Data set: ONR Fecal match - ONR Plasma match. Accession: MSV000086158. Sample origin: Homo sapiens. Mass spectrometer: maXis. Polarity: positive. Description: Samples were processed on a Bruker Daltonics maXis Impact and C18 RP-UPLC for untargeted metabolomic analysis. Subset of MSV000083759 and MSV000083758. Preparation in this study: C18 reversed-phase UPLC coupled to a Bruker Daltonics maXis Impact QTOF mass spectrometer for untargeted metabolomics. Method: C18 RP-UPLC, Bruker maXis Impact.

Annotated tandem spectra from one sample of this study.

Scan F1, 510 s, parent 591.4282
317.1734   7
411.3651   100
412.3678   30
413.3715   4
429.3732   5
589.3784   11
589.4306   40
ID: Likely formula C35H58O7 ([M+H]+, ion C35H59O7+).
Peak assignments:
  429.3732 = C29H49O2+
  411.3651 = C29H47O+
  317.1734 = C19H25O4+
Possible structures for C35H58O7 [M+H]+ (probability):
  CCC(CCC(C)C1CCC2C3C(=O)C=C4CC(OC5OC(CO)C(O)C(O)C5O)CCC4(C)C3CCC12C)C(C)C 0.47
  something else 0.53

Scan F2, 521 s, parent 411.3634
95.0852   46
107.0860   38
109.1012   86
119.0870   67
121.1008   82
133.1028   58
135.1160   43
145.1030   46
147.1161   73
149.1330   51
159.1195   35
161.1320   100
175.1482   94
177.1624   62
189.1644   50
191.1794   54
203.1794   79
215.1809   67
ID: Best ion formula, uncertain: C29H47O+.
Peak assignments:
  215.1809 = C16H23+
  203.1794 = C15H23+
  191.1794 = C14H23+
  189.1644 = C14H21+
  175.1482 = C13H19+
  161.1320 = C12H17+
  149.1330 = C11H17+
  147.1161 = C11H15+
  145.1030 = C11H13+
  133.1028 = C10H13+
  121.1008 = C9H13+
  119.0870 = C9H11+
  109.1012 = C8H13+
  107.0860 = C8H11+
  95.0852 = C7H11+

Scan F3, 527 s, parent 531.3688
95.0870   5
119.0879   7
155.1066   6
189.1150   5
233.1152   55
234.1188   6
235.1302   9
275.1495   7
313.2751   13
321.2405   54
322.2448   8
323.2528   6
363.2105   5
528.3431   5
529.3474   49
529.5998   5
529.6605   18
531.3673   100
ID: Likely formula C30H52O6 ([M+Na]+, ion C30H52NaO6+).
Peak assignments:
  531.3673 = C30H52NaO6+ precursor
  321.2405 = C18H34NaO3+
  313.2751 = C19H37O3+
  235.1302 = C12H20NaO3+
  233.1152 = C12H18NaO3+
  155.1066 = C9H15O2+
  95.0870 = C7H11+

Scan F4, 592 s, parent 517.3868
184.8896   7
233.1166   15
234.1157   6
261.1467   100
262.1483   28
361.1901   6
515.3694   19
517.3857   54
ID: Likely formula C30H54O5 ([M+Na]+, ion C30H54NaO5+).
Peak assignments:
  517.3857 = C30H54NaO5+ precursor
  261.1467 = C14H22NaO3+
